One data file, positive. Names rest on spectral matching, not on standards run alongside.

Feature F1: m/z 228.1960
79.054	7	C6H7+
81.070	31	C6H9+
83.086	8	C6H11+
84.081	3	C5H10N+
91.054	7	C7H7+
93.070	8	C7H9+
95.086	42	C7H11+
97.065	7	C6H9O+
97.101	3	C7H13+
100.076	3	C5H10NO+
105.070	8	C8H9+
107.086	5	C8H11+
109.101	9	C8H13+
111.080	3	C7H11O+
119.086	14	C9H11+
121.101	4	C9H13+
123.080	3	C8H11O+
128.071	3	C6H10NO2+
133.101	14	C10H13+ (loss of C3H13NO2)
135.117	8	C10H15+ (loss of C3H11NO2)
137.133	3	C10H17+ (loss of C3H9NO2)
161.133	22	C12H17+ (loss of CH9NO2)
175.148	4	C13H19+ (loss of 2 H2O + NH3)
178.160	5	C12H20N+ (loss of CH6O2)
179.143	8	C12H19O+ (loss of CH7NO)
196.170	29	C12H22NO+ (loss of CH4O)
211.169	14	C13H23O2+ (loss of NH3)
228.196	100	precursor
-> Likely formula C13H25NO2 ([M+H]+, ion C13H26NO2+). Estimated probability 0.89. Elutes at 519 s.

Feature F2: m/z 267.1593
81.070	2
95.086	3
107.086	3
109.065	2
109.101	3
119.086	3
121.101	3
123.080	3
133.101	3
147.117	3
165.091	3
165.128	6	C11H17O+
183.102	3
189.128	2
193.086	50	C11H13O3+ (loss of C4H10O)
207.138	3
221.154	42	C14H21O2+ (loss of CH2O2)
231.139	2
235.133	2
249.149	100	C15H21O3+ (loss of H2O)
267.159	48	precursor
-> Likely formula C15H22O4 ([M+H]+, ion C15H23O4+). Estimated probability 0.83. Elutes at 520 s.
Chance of each structure for C15H22O4 [M+H]+: Humulinic acid A, CC(C)=CCC1C(O)=C(C(=O)CC(C)C)C(=O)C1O: 0.04; CCC(C)C(=O)C1C(=O)C(C)=C(OC)C(C)(C)C1=O: 0.03; CC(C)C1C2=C(OC1O)C(C)(C)C(=O)C(C)(C)C2=O: 0.03; something else: 0.90

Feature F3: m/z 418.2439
83.049	4	C5H7O+
101.060	20	C5H9O2+
111.044	45	C6H7O2+
129.055	53	C6H9O3+
147.065	29	C6H11O4+
183.102	26	C10H15O3+
201.112	100	C10H17O4+
255.159	6	C14H23O4+
311.149	4
329.160	11
401.217	26	C20H33O8+ (loss of NH3)
-> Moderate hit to (AA-BD)2 cylic, O=C1CCCCC(=O)OCCCCOC(=O)CCCCC(=O)OCCCCO1; C20H32O8 as [M+NH4]+. The formula is firmer than the structure. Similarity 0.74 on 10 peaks. Elutes at 521 s.

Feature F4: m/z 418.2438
83.049	5	C5H7O+
101.060	21	C5H9O2+
111.044	47	C6H7O2+
129.055	52	C6H9O3+
147.065	29	C6H11O4+
183.102	26	C10H15O3+
201.112	100	C10H17O4+
255.159	6	C14H23O4+
311.149	3
329.160	12
401.218	27	C20H33O8+ (loss of NH3)
-> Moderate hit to (AA-BD)2 cylic, O=C1CCCCC(=O)OCCCCOC(=O)CCCCC(=O)OCCCCO1; C20H32O8 as [M+NH4]+. The formula is firmer than the structure. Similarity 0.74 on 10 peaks. Elutes at 515 s.

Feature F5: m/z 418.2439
83.049	5	C5H7O+
101.060	21	C5H9O2+
111.044	46	C6H7O2+
129.055	54	C6H9O3+
147.065	30	C6H11O4+
183.102	26	C10H15O3+
201.112	100	C10H17O4+
255.159	6	C14H23O4+
311.149	3
329.160	11
401.217	27	C20H33O8+ (loss of NH3)
-> C20H32O8, [M+NH4]+: (AA-BD)2 cylic or an isomer (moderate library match). O=C1CCCCC(=O)OCCCCOC(=O)CCCCC(=O)OCCCCO1. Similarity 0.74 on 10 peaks. Elutes at 509 s.

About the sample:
Source given for the study: environmental samples
Acquired on: Q Exactive
Study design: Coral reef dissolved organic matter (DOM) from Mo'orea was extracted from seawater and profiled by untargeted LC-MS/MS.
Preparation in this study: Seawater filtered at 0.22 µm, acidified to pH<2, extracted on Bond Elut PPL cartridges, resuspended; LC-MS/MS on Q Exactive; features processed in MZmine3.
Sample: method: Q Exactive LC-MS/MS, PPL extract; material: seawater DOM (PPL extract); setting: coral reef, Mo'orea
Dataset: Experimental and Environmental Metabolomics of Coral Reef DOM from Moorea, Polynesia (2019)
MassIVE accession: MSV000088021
